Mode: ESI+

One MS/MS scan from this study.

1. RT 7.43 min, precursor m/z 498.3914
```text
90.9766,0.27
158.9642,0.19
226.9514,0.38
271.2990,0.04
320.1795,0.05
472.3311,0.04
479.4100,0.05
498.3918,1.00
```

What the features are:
1 (498.3914): No confident match or formula.
